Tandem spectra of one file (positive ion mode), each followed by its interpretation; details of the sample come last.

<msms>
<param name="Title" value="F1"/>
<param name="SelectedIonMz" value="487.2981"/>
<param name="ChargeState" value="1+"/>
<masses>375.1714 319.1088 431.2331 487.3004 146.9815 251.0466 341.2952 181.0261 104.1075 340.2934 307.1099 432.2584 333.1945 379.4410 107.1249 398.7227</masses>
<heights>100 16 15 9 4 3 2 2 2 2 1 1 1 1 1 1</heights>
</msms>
Likely formula C29H43O4P ([M+H]+, ion C29H44O4P+). Class: Organic phosphoric acids and derivatives. Eluted at 1017 s.
Annotated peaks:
  487.3004 C29H44O4P+ (precursor)
  431.2331 C25H36O4P+ (loss of C4H8)
  375.1714 C21H28O4P+
  319.1088 C17H20O4P+
Chance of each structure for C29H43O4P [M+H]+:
  CC(C)(C)c1cc2c(c(C(C)(C)C)c1)OP(=O)(O)Oc1c(cc(C(C)(C)C)cc1C(C)(C)C)C2, p=0.46
  CC(C)(C)c1ccc2c(C(C)(C)C)c1Cc1c(C(C)(C)C)ccc(c1C(C)(C)C)OP(=O)(O)O2, p=0.04
  COP1(=O)Oc2c(cc(C(C)(C)C)cc2C(C)(C)C)-c2cc(C(C)(C)C)cc(C(C)(C)C)c2O1, p=0.04
  CC(C)(C)c1cc2c(c(C(C)(C)C)c1)Cc1c(cc(C(C)(C)C)cc1C(C)(C)C)OP(=O)(O)O2, p=0.04
  other, p=0.42

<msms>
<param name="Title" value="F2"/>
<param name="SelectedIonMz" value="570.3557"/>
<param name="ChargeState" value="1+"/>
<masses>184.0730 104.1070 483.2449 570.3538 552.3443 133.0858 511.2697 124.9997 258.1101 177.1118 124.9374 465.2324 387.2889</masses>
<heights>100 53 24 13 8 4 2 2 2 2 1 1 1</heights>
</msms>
[M+H]+ of LPC 22:5, C30H52NO7P (rule-based lipid annotation). Eluted at 1011 s.
Annotated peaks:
  570.3538 C30H53NO7P+ (precursor)
  552.3443 C30H51NO6P+ (loss of H2O)
  184.0730 C5H15NO4P+
  104.1070 C5H14NO+

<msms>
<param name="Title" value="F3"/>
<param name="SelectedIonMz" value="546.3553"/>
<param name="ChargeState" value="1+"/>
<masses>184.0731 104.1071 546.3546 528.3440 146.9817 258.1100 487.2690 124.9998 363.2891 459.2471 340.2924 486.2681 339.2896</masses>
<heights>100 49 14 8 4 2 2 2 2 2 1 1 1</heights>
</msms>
Likely formula C28H52NO7P ([M+H]+, ion C28H53NO7P+). Class: Glycerophospholipids. Eluted at 1022 s.
Annotated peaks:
  546.3546 C28H53NO7P+ (precursor)
  528.3440 C28H51NO6P+ (loss of H2O)
  184.0731 C5H15NO4P+
  104.1071 C5H14NO+

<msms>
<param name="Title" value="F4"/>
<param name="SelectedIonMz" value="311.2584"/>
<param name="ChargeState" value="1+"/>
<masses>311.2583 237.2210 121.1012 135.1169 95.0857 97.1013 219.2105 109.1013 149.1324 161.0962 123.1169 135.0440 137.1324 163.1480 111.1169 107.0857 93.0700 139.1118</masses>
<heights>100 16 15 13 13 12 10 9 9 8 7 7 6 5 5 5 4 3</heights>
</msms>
The ion is C19H35O3+. Eluted at 1157 s.
Annotated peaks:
  311.2583 C19H35O3+ (precursor)
  237.2210 C16H29O+ (loss of C3H6O2)
  219.2105 C16H27+ (loss of C3H8O3)
  163.1480 C12H19+
  161.0962 C11H13O+
  149.1324 C11H17+
  139.1118 C9H15O+
  137.1324 C10H17+
  135.1169 C10H15+
  123.1169 C9H15+
  121.1012 C9H13+
  111.1169 C8H15+
  109.1013 C8H13+
  107.0857 C8H11+
  97.1013 C7H13+
  95.0857 C7H11+
  93.0700 C7H9+

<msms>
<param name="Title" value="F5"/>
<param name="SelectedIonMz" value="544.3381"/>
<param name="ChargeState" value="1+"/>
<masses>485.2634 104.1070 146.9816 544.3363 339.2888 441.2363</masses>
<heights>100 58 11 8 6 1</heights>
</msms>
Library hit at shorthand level: LPC 18:1 | C26H52NO7P | [M+Na]+. Class: lysophosphatidylcholine. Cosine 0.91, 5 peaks. Eluted at 1140 s.
Annotated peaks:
  544.3363 C26H52NNaO7P+ (precursor)
  485.2634 C23H43NaO7P+ (loss of C3H9N)
  441.2363 C21H39NaO6P+
  339.2888 C21H39O3+
  146.9816 C2H5NaO4P+
  104.1070 C5H14NO+

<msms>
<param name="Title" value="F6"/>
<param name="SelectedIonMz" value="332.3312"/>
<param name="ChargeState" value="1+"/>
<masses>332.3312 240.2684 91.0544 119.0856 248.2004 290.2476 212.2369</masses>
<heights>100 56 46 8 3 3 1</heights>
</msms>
The ion is C23H42N+. Class: Benzene and substituted derivatives. Eluted at 1125 s.
Annotated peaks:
  332.3312 C23H42N+ (precursor)
  240.2684 C16H34N+ (loss of C7H8)
  119.0856 C9H11+
  91.0544 C7H7+

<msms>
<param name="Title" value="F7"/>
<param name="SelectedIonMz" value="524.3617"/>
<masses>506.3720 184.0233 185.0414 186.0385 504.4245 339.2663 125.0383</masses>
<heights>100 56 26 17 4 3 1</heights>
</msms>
Unknown. Eluted at 1045 s.

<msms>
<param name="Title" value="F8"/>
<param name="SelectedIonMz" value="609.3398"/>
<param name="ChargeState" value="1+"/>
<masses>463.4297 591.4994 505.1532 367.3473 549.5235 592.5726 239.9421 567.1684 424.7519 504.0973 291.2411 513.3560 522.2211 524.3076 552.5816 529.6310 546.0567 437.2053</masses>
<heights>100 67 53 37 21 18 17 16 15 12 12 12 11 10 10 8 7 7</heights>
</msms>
No annotation. Eluted at 1065 s.

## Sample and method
Species: Homo sapiens
MS platform: LTQ Orbitrap Velos
This injection: method: lipidomics LC-MS/MS, positive mode, C18 column, LTQ Orbitrap Velos; treatment: mock infection; material: cultured lung cells, lipid extract; extract: MPLEx chloroform/methanol, organic phase (lipids); strain: Calu-3; time: 36 h
Title: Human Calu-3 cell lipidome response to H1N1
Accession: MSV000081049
